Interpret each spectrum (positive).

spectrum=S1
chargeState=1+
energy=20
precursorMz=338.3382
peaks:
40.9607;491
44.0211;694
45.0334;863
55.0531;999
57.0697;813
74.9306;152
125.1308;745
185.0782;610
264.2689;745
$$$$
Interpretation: Composition C22H44NO+; not identified further. Estimated probability 0.95. Elutes at 15.1 min.
Peak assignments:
125.1308 C9H17+
57.0697 C4H9+
55.0531 C4H7+
45.0334 C2H5O+

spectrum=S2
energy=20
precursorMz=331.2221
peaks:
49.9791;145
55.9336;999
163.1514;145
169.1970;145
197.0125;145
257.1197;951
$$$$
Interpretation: Unknown. Elutes at 15.5 min.

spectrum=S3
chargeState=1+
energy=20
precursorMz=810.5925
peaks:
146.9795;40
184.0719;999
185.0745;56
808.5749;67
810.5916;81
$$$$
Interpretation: Likely formula C46H84NO8P ([M+H]+, ion C46H85NO8P+). Estimated probability 0.93. Elutes at 15.7 min.
Peak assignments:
810.5916 precursor
184.0719 C5H15NO4P+

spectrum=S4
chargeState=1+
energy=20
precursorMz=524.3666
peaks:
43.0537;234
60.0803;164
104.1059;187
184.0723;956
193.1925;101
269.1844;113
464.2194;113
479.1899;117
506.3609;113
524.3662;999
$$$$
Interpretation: [M+H]+ of LPC 18:0, C26H54NO7P (rule-based lipid annotation). Elutes at 16.4 min.
Peak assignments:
524.3662 precursor
184.0723 C5H15NO4P+
104.1059 C5H14NO+
60.0803 C3H10N+
43.0537 C3H7+

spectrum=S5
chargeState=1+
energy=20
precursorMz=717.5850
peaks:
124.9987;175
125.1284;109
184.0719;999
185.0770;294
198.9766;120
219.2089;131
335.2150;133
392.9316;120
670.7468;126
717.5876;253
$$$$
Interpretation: Lipid: SM 35:1;O2 (C40H81N2O6P, [M+H]+). Elutes at 16.6 min.
Peak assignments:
717.5876 precursor
219.2089 C16H27+
184.0719 C5H15NO4P+
124.9987 C2H6O4P+

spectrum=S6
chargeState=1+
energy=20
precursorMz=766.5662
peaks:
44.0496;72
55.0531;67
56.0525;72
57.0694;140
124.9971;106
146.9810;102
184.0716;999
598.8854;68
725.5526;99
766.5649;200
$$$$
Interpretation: Composition C44H81NO7P+; not identified further. Estimated probability 0.93. Elutes at 16.7 min.
Peak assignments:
766.5649 precursor
184.0716 C5H15NO4P+
57.0694 C4H9+
55.0531 C4H7+
44.0496 C2H6N+

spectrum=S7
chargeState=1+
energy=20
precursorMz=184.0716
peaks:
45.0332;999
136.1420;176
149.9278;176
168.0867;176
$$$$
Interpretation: Composition C5H15NO4P+; not identified further. Possibly formed in the source. Estimated probability 0.98. Elutes at 16.9 min.
Peak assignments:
45.0332 C2H5O+

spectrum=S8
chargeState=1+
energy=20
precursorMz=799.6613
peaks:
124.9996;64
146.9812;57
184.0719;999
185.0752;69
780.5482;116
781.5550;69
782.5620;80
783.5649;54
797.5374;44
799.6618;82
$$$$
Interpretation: Lipid SM 41:2;O2 (C46H91N2O6P, [M+H]+); chains and positions are not fixed. Estimated probability 0.96. Elutes at 16.9 min.
Peak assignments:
799.6618 precursor
184.0719 C5H15NO4P+
124.9996 C2H6O4P+

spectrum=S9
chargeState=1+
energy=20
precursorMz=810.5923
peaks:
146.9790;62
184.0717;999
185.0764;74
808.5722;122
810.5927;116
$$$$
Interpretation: Likely formula C46H84NO8P ([M+H]+, ion C46H85NO8P+). Likely class: Glycerophospholipids. Estimated probability 0.93. Elutes at 17.0 min.
Peak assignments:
810.5927 precursor
184.0717 C5H15NO4P+

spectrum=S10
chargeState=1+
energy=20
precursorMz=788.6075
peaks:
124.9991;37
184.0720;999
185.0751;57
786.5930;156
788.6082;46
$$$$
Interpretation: Likely formula C44H86NO8P ([M+H]+, ion C44H87NO8P+). Likely class: Glycerophospholipids. Estimated probability 0.97. Elutes at 17.1 min.
Peak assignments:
788.6082 precursor
184.0720 C5H15NO4P+

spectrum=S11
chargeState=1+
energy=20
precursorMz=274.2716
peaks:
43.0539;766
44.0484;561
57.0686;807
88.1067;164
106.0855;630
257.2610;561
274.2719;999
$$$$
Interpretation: Composition C16H36NO2+; not identified further. Estimated probability 0.99. Elutes at 17.2 min.
Structure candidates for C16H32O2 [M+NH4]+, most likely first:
0.25 Methyl pentadecanoate, CCCCCCCCCCCCCCC(=O)OC
0.04 Dodecyl isobutyrate, CCCCCCCCCCCCOC(=O)C(C)C
0.71 none of these
Peak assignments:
274.2719 precursor
106.0855 C4H12NO2+
57.0686 C4H9+
44.0484 C2H6N+
43.0539 C3H7+

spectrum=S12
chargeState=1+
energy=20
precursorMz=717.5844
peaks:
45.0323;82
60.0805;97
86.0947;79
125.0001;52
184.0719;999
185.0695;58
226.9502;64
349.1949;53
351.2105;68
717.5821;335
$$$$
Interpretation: SM 35:1;O2, C40H81N2O6P, [M+H]+; sphingomyelin by its class-specific fragments. Elutes at 17.2 min.
Peak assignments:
717.5821 precursor
185.0695 C11H9N2O+
184.0719 C5H15NO4P+
60.0805 C3H10N+
45.0323 C2H5O+

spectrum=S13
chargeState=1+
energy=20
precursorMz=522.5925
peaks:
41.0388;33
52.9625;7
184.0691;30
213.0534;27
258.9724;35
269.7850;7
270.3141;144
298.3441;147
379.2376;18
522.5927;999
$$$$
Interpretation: Composition C36H76N+; not identified further. Estimated probability 0.98. Elutes at 17.6 min.
Peak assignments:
522.5927 precursor
298.3441 C20H44N+
270.3141 C18H40N+
41.0388 C3H5+

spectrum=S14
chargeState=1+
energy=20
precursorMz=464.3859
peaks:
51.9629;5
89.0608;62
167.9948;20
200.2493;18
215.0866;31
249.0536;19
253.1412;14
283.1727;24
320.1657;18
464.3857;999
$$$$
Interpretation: Not annotated. Elutes at 17.6 min.

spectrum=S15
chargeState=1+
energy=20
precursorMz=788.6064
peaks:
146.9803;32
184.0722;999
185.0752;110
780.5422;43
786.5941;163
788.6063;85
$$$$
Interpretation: Likely formula C44H86NO8P ([M+H]+, ion C44H87NO8P+). Likely class: Glycerophospholipids. Estimated probability 0.95. Elutes at 17.7 min.
Peak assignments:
788.6063 precursor
184.0722 C5H15NO4P+

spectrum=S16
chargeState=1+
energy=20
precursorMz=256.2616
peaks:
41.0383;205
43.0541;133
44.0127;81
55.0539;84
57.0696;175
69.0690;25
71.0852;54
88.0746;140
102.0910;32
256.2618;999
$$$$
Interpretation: Likely formula C16H33NO ([M+H]+, ion C16H34NO+). Estimated probability 0.95. Elutes at 17.8 min.
Peak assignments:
256.2618 precursor
102.0910 C5H12NO+
88.0746 C4H10NO+
71.0852 C5H11+
69.0690 C5H9+
57.0696 C4H9+
55.0539 C4H7+
44.0127 CH2NO+
43.0541 C3H7+
41.0383 C3H5+

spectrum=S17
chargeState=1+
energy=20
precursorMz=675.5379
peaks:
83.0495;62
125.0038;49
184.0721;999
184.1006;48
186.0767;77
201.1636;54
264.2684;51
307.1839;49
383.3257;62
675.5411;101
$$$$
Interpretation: Lipid: SM 32:1;O2 (C37H75N2O6P, [M+H]+). Elutes at 17.9 min.
Peak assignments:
675.5411 precursor
184.0721 C5H15NO4P+
83.0495 C5H7O+

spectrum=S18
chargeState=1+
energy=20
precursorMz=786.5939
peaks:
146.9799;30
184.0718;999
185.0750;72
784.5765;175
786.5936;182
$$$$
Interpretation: Composition C44H85NO8P+; not identified further. Estimated probability 1.00. Elutes at 17.9 min.
Peak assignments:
786.5936 precursor
184.0718 C5H15NO4P+

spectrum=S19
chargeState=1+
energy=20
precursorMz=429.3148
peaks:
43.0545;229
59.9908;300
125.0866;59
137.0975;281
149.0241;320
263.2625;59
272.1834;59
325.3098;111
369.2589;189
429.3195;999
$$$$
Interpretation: Unknown. Elutes at 18.2 min.

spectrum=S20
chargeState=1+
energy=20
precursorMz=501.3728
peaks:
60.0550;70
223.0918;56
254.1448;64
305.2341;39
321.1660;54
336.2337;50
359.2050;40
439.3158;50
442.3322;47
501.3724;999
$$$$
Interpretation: No annotation. Elutes at 18.3 min.

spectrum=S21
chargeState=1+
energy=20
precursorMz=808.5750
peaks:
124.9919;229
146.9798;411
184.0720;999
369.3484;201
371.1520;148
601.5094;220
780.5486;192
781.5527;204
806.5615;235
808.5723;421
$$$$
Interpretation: Composition C44H84NNaO8P+; not identified further. This ion alone may not settle the call. Estimated probability 0.97. Elutes at 18.5 min.
Peak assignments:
808.5723 precursor
369.3484 C27H45+
146.9798 C2H5NaO4P+

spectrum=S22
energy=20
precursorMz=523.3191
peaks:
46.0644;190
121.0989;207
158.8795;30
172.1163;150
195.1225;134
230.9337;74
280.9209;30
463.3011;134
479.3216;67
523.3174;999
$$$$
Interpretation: Unknown. Elutes at 18.9 min.

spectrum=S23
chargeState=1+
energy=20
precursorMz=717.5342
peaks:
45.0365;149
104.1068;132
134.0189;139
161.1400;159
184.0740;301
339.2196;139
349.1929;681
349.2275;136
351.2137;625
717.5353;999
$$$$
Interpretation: Not annotated. Elutes at 19.3 min.

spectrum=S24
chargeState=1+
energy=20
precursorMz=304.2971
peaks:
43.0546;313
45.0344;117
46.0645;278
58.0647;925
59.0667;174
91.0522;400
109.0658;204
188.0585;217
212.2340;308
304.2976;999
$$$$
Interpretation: Composition C21H38N+; not identified further. Likely class: Benzene and substituted derivatives. Estimated probability 0.98. Elutes at 19.4 min.
Peak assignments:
304.2976 precursor
58.0647 C3H8N+
46.0645 C2H8N+
43.0546 C3H7+

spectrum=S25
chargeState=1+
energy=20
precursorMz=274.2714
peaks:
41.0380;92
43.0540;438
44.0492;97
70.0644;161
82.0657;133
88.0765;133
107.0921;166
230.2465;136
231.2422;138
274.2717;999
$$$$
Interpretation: Composition C16H36NO2+; not identified further. Estimated probability 0.95. Elutes at 19.8 min.
Structure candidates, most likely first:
0.17 Lauryldiethanolamine, CCCCCCCCCCCCN(CCO)CCO as [M+H]+
0.07 Palmitic acid, CCCCCCCCCCCCCCCC(=O)O as [M+NH4]+
0.76 none of these
Peak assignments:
274.2717 precursor
230.2465 C14H32NO+ (loss of C2H4O)
70.0644 C4H8N+
44.0492 C2H6N+
43.0540 C3H7+
41.0380 C3H5+

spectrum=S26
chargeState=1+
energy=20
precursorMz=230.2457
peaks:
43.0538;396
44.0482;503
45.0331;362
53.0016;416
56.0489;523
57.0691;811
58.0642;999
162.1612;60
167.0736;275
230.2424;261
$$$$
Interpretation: Composition C14H32NO+; not identified further. Estimated probability 0.98. Elutes at 19.8 min.
Peak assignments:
58.0642 C3H8N+
57.0691 C4H9+
56.0489 C3H6N+
45.0331 C2H5O+
44.0482 C2H6N+
43.0538 C3H7+

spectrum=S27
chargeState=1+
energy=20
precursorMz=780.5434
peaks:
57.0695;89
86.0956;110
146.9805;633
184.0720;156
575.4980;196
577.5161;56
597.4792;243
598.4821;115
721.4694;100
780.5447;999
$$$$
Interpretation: Composition C42H80NNaO8P+; not identified further. Likely class: Glycerophospholipids. Estimated probability 0.98. Elutes at 20.6 min.
Peak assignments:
780.5447 precursor
577.5161 C37H69O4+
146.9805 C2H5NaO4P+
86.0956 C5H12N+
57.0695 C4H9+

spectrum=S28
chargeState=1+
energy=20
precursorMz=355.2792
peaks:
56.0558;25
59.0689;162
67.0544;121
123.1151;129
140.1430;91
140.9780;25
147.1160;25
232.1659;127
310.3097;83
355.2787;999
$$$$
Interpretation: Not annotated. Elutes at 20.6 min.

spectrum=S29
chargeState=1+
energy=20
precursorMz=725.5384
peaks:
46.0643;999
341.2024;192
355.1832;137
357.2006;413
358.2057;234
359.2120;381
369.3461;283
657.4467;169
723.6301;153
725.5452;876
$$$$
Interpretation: Unassigned. Elutes at 20.7 min.

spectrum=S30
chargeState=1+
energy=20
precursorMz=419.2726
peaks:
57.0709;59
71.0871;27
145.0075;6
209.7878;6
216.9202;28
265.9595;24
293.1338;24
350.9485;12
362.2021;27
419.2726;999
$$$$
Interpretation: No annotation. Elutes at 20.8 min.

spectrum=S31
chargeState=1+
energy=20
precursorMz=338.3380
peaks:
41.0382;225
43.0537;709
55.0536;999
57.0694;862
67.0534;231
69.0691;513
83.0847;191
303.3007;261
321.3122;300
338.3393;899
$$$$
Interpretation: Composition C22H44NO+; not identified further. Estimated probability 1.00. Elutes at 20.8 min.
Peak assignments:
338.3393 precursor
321.3122 C22H41O+ (loss of NH3)
83.0847 C6H11+
69.0691 C5H9+
67.0534 C5H7+
57.0694 C4H9+
55.0536 C4H7+
43.0537 C3H7+
41.0382 C3H5+

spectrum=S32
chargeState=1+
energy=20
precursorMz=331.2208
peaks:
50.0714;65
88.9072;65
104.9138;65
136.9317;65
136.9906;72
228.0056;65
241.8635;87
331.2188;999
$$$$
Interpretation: No annotation. Elutes at 20.9 min.

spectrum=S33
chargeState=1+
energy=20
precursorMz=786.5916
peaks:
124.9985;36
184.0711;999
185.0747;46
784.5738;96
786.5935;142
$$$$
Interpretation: [M+H]+ of PC 36:2, C44H84NO8P (rule-based lipid annotation). Elutes at 21.1 min.
Peak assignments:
786.5935 precursor
184.0711 C5H15NO4P+

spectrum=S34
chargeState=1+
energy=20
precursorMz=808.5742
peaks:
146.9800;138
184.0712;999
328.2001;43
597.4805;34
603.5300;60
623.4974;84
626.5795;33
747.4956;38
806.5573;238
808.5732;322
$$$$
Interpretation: Composition C44H84NNaO8P+; not identified further. This ion alone may not settle the call. Estimated probability 0.96. Elutes at 21.1 min.
Peak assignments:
808.5732 precursor
603.5300 C39H71O4+
146.9800 C2H5NaO4P+

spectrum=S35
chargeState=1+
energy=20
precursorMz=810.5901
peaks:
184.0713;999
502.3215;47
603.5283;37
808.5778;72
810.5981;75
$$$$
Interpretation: Fragments are those of a phosphatidylcholine. Mass fits PC 38:4, C46H84NO8P, as [M+H]+. Only the total of carbons and double bonds is known. Elutes at 21.1 min.
Peak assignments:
810.5981 precursor
184.0713 C5H15NO4P+

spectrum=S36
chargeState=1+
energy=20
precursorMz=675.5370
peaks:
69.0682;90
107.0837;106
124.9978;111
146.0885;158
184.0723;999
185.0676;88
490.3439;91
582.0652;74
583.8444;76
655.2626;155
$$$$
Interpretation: Level 3: SM 32:1;O2 | C37H75N2O6P | [M+H]+. Sum composition; the individual chains are not resolved. Elutes at 21.1 min.
Peak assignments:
185.0676 C4H14N2O4P+
184.0723 C5H15NO4P+
124.9978 C4HN2O3+

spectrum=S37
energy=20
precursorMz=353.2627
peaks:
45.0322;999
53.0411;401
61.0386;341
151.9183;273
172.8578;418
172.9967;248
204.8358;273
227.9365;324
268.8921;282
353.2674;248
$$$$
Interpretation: Unassigned. Elutes at 22.1 min.

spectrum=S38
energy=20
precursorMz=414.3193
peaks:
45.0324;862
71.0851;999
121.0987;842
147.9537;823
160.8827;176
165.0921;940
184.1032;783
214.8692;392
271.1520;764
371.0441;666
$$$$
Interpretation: Unassigned. Elutes at 22.9 min.

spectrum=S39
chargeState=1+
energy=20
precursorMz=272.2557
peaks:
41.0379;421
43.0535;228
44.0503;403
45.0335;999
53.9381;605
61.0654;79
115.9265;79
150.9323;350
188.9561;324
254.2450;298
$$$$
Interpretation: Composition C16H34NO2+; not identified further. Estimated probability 0.99. Elutes at 23.5 min.
Peak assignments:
254.2450 C16H32NO+ (loss of H2O)
45.0335 C2H5O+
43.0535 C3H7+
41.0379 C3H5+

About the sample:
Organism: Homo sapiens
Instrument: Bruker TIMS tof MS
Study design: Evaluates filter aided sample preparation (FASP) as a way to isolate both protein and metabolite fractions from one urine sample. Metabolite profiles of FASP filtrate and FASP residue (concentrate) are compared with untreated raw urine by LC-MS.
Sample: material: urine; extract: FASP residue (concentrate); chromatography: Reversed phase; Bruker Intensity Solo 1.8 C18-2 (2.1 × 100 mm 1.8 μm 90 Å)
Study: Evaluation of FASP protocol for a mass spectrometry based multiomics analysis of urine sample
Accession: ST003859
